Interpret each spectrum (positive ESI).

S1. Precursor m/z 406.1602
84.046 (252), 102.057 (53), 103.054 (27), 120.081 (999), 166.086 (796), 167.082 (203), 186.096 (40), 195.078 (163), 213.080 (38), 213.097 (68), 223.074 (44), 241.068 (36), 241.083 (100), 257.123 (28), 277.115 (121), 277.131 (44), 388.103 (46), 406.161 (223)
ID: Ion formula C19H24N3O7+; adduct and structure open. Eluted at 9.0 min.
Peaks:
  120.081: C8H10N+
  166.086: C9H12NO2+
  167.082: C8H11N2O2+
  195.078: C9H11N2O3+
  213.097: C7H17O7+
  241.083: C10H13N2O5+
  406.161: precursor

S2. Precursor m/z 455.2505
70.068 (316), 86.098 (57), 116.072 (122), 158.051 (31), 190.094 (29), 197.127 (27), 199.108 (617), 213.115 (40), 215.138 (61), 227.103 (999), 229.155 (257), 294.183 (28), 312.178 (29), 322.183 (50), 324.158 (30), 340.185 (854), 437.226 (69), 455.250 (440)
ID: Ion C21H35N4O7+, likely [M+H]+ of C21H34N4O7; structure open. Class: Polypeptides. Eluted at 9.0 min.
Peaks:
  199.108: C9H15N2O3+
  213.115: C12H13N4+
  215.138: C10H19N2O3+
  227.103: C10H15N2O4+
  229.155: C11H21N2O3+
  340.185: C16H26N3O5+
  455.250: precursor
Chance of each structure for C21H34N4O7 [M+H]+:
  0.07 CCC(C)C(NC(=O)C(CCC(=O)O)NC(=O)C1CCCN1)C(=O)N1CCCC1C(=O)O (in silico)
  0.04 CC(C)CC(NC(=O)C(CCC(=O)O)NC(=O)C1CCCN1)C(=O)N1CCCC1C(=O)O (in silico)
  0.89 not listed

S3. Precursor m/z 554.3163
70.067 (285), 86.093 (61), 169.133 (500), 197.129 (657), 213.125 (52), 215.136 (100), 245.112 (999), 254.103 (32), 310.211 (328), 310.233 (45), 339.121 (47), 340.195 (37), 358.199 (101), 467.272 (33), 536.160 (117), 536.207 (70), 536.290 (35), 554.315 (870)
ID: Ion C26H44N5O8+, likely [M+H]+ of C26H43N5O8; structure open. Class: Polypeptides. Eluted at 9.3 min.
Peaks:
  169.133: C9H17N2O+
  197.129: C10H17N2O2+
  213.125: C10H17N2O3+
  310.211: C16H28N3O3+
  310.233: C13H32N3O5+
  339.121: C15H19N2O7+
  554.315: precursor

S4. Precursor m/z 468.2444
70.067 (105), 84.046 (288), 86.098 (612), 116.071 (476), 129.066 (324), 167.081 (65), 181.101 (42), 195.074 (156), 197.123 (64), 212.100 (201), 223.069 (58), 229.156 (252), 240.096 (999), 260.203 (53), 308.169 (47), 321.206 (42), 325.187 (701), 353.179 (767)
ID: Ion C21H34N5O7+, likely [M+H]+ of C21H33N5O7; structure open. Eluted at 9.3 min.
Peaks:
  116.071: C5H10NO2+
  129.066: C5H9N2O2+
  167.081: C8H11N2O2+
  181.101: C14H13+
  229.156: C11H21N2O3+
  240.096: C10H14N3O4+
  260.203: C17H26NO+
  325.187: C15H25N4O4+
Chance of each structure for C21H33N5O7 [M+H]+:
  0.19 CCC(C)C(NC(=O)C(CCC(N)=O)NC(=O)C1CCC(=O)N1)C(=O)N1CCCC1C(=O)O (in silico)
  0.81 not listed

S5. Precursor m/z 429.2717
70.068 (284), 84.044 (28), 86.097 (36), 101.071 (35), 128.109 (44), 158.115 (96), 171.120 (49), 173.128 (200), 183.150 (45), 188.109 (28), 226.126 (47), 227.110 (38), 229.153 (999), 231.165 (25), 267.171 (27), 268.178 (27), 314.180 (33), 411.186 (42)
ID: Ion formula C20H37N4O6+; adduct and structure open. Eluted at 9.1 min.
Peaks:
  173.128: C8H17N2O2+
  183.150: C10H19N2O+
  229.153: C11H21N2O3+

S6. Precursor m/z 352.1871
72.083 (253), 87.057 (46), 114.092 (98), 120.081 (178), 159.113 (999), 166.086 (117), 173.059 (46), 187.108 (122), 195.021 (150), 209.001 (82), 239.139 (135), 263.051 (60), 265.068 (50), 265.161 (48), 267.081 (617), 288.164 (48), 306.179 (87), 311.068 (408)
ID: Ion C17H26N3O5+, likely [M+H]+ of C17H25N3O5; structure open. Class: Polypeptides. Eluted at 8.9 min.
Peaks:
  114.092: C6H12NO+
  120.081: C8H10N+
  159.113: C7H15N2O2+
  166.086: C9H12NO2+
  187.108: C8H15N2O3+
  239.139: C12H19N2O3+
Chance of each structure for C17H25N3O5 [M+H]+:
  0.46 Ser-Val-Phe, CC(C)C(NC(=O)C(N)CO)C(=O)NC(Cc1ccccc1)C(=O)O
  0.54 not listed

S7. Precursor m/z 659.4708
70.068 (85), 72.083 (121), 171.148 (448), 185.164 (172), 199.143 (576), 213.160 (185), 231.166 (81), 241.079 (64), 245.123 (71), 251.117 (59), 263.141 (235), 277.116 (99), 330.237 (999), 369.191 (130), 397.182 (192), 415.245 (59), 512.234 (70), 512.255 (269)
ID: Ion formula C32H63N6O8+; adduct and structure open. Eluted at 9.2 min.
Peaks:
  185.164: C10H21N2O+
  199.143: C10H19N2O2+
  213.160: C11H21N2O2+
  245.123: C9H17N4O4+
  251.117: C16H15N2O+
  263.141: C14H19N2O3+
  369.191: C19H29O7+
  415.245: C20H35N2O7+

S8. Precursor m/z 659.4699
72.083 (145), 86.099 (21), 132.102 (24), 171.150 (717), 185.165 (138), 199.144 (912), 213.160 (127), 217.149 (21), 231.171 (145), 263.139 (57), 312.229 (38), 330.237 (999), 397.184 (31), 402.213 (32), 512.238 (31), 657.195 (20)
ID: Ion formula C32H63N6O8+; adduct and structure open. Eluted at 9.2 min.
Peaks:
  171.150: C9H19N2O+
  185.165: C10H21N2O+
  199.144: C10H19N2O2+
  213.160: C11H21N2O2+
  231.171: C11H23N2O3+
  263.139: C14H19N2O3+

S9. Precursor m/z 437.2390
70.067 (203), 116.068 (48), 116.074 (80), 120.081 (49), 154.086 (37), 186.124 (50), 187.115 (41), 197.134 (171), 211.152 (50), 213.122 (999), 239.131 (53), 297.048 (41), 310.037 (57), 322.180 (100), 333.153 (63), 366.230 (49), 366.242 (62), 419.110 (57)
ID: Ion formula C21H33N4O6+; adduct and structure open. Another ion of the same compound would help confirm this. Eluted at 9.2 min.
Peaks:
  120.081: C8H10N+
  186.124: C8H16N3O2+
  213.122: C10H17N2O3+
  366.230: C20H32NO5+

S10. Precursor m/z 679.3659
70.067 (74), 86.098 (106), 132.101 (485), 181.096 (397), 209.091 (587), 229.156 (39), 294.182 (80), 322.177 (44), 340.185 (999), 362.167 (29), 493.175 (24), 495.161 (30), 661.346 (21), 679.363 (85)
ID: Ion formula C32H51N6O10+; adduct and structure open. Class: Polypeptides. Eluted at 9.1 min.
Peaks:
  209.091: C10H13N2O3+
  294.182: C15H24N3O3+
  322.177: C16H24N3O4+
  679.363: precursor

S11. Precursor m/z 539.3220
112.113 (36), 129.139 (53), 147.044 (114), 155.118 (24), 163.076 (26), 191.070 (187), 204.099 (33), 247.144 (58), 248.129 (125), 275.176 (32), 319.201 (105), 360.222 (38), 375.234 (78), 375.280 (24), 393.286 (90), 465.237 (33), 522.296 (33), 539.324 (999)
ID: Ion C30H43N4O5+, likely [M+H]+ of C30H42N4O5; structure open. Eluted at 9.2 min.
Peaks:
  112.113: C7H14N+
  129.139: C7H17N2+
  147.044: C9H7O2+
  155.118: C8H15N2O+
  163.076: C10H11O2+
  191.070: C11H11O3+
  247.144: C14H19N2O2+
  248.129: C14H18NO3+
  275.176: C16H23N2O2+
  319.201: C18H27N2O3+
  360.222: C24H28N2O+•
  375.234: C26H31O2+
  375.280: C26H35N2+
  393.286: C21H37N4O3+
  465.237: C27H33N2O5+
  522.296: C30H40N3O5+
  539.324: precursor
Chance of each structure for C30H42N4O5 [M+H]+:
  0.13 COc1ccc(C=CC(=O)N2CCCCNCCCNC(c3ccc(O)cc3)CC(=O)NCCC2)cc1OC (in silico)
  0.87 not listed

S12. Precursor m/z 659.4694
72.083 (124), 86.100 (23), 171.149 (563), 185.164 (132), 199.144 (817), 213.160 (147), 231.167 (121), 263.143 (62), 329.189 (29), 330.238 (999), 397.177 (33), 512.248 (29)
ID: Ion formula C32H63N6O8+; adduct and structure open. Eluted at 9.2 min.
Peaks:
  171.149: C9H19N2O+
  199.144: C10H19N2O2+
  213.160: C11H21N2O2+
  263.143: C19H19O+
  330.238: C16H32N3O4+

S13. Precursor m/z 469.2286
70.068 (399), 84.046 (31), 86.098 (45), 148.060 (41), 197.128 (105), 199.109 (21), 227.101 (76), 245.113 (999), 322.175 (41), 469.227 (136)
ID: Ion C21H33N4O8+, likely [M+H]+ of C21H32N4O8; structure open. Eluted at 9.3 min.
Peaks:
  148.060: C5H10NO4+
  197.128: C10H17N2O2+
  227.101: C10H15N2O4+
  245.113: C10H17N2O5+
  322.175: C16H24N3O4+
  469.227: precursor
Chance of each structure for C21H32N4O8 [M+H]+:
  0.14 CCC(C)C(NC(=O)C1CCC(=O)N1)C(=O)N1CCCC1C(=O)NC(CCC(=O)O)C(=O)O (in silico)
  0.86 not listed

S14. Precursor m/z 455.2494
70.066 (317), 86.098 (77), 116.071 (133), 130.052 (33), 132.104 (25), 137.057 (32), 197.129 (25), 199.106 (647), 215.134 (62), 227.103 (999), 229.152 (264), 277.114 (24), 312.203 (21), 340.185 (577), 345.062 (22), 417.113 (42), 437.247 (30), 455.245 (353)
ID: Ion C21H35N4O7+, likely [M+H]+ of C21H34N4O7; structure open. Class: Polypeptides. Eluted at 9.2 min.
Peaks:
  116.071: C5H10NO2+
  199.106: C9H15N2O3+
  227.103: C10H15N2O4+
  340.185: C16H26N3O5+
  455.245: precursor
Chance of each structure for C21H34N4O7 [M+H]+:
  0.07 CCC(C)C(NC(=O)C(CCC(=O)O)NC(=O)C1CCCN1)C(=O)N1CCCC1C(=O)O (in silico)
  0.04 CC(C)CC(NC(=O)C(CCC(=O)O)NC(=O)C1CCCN1)C(=O)N1CCCC1C(=O)O (in silico)
  0.89 not listed

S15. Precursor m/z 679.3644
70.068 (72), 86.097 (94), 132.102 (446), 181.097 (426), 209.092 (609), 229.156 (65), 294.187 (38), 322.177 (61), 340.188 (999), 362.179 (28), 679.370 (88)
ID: Ion formula C32H51N6O10+; adduct and structure open. Eluted at 9.1 min.
Peaks:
  86.097: C5H12N+
  132.102: C6H14NO2+
  181.097: C9H13N2O2+
  209.092: C10H13N2O3+
  229.156: C11H21N2O3+
  322.177: C16H24N3O4+
  679.370: precursor

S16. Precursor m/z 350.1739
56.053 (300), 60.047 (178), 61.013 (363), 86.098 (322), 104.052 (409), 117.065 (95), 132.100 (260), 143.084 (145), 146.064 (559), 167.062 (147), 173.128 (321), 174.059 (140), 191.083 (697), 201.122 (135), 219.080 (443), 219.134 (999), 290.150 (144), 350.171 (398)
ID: Ion C14H28N3O5S+, likely [M+H]+ of C14H27N3O5S; structure open. Eluted at 9.3 min.
Peaks:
  117.065: C4H9N2O2+
  146.064: C6H12NOS+
  173.128: C8H17N2O2+
  174.059: C7H12NO2S+
  191.083: C10H11N2O2+
  201.122: C9H17N2O3+
  219.080: C8H15N2O3S+
  219.134: C9H19N2O4+
  350.171: precursor
Chance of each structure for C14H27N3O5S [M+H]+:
  0.10 Met-Ser-Leu, CSCCC(N)C(=O)NC(CO)C(=O)NC(CC(C)C)C(=O)O
  0.90 not listed

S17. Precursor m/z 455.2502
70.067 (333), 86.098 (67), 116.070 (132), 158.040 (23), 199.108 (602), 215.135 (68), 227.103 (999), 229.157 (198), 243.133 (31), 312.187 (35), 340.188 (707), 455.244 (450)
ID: Ion C21H35N4O7+, likely [M+H]+ of C21H34N4O7; structure open. Eluted at 9.1 min.
Peaks:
  116.070: C5H10NO2+
  199.108: C9H15N2O3+
  227.103: C10H15N2O4+
  229.157: C14H19N3+•
  340.188: C16H26N3O5+
Chance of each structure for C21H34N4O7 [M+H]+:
  0.07 CCC(C)C(NC(=O)C(CCC(=O)O)NC(=O)C1CCCN1)C(=O)N1CCCC1C(=O)O (in silico)
  0.04 CC(C)CC(NC(=O)C(CCC(=O)O)NC(=O)C1CCCN1)C(=O)N1CCCC1C(=O)O (in silico)
  0.89 not listed

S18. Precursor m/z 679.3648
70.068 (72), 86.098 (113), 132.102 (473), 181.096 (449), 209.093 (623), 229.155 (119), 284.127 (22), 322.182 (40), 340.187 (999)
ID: Ion formula C32H51N6O10+; adduct and structure open. Eluted at 9.0 min.
Peaks:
  132.102: C6H14NO2+
  209.093: C10H13N2O3+
  229.155: C11H21N2O3+
  322.182: C21H24NO2+
  340.187: C16H26N3O5+

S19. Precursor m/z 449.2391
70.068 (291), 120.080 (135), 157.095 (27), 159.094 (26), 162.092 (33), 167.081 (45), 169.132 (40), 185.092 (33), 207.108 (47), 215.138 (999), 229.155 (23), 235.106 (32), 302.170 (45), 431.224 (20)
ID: Ion C22H33N4O6+, likely [M+H]+ of C22H32N4O6; structure open. Eluted at 8.9 min.
Peaks:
  120.080: C8H10N+
  167.081: C8H11N2O2+
  207.108: C6H15N4O4+
  215.138: C10H19N2O3+
  302.170: C13H24N3O5+
Chance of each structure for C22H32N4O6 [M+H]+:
  0.17 CC(C)C(NC(=O)C1CCCN1C(=O)C(CO)NC(=O)C(N)Cc1ccccc1)C(=O)O (in silico)
  0.03 CC(C)C(NC(=O)C1CCCN1C(=O)C(Cc1ccccc1)NC(=O)C(N)CO)C(=O)O (in silico)
  0.80 not listed

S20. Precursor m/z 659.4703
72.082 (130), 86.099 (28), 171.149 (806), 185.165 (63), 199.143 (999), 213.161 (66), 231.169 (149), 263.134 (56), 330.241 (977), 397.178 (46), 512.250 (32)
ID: Ion formula C32H63N6O8+; adduct and structure open. Eluted at 9.2 min.
Peaks:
  72.082: C4H10N+
  171.149: C9H19N2O+
  185.165: C10H21N2O+
  213.161: C11H21N2O2+
  263.134: C9H19N4O5+

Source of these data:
Source given for the study: vinegar
MS platform: Agilent 5977B,  TripleTOF5600
Material: commercial vinegar
Data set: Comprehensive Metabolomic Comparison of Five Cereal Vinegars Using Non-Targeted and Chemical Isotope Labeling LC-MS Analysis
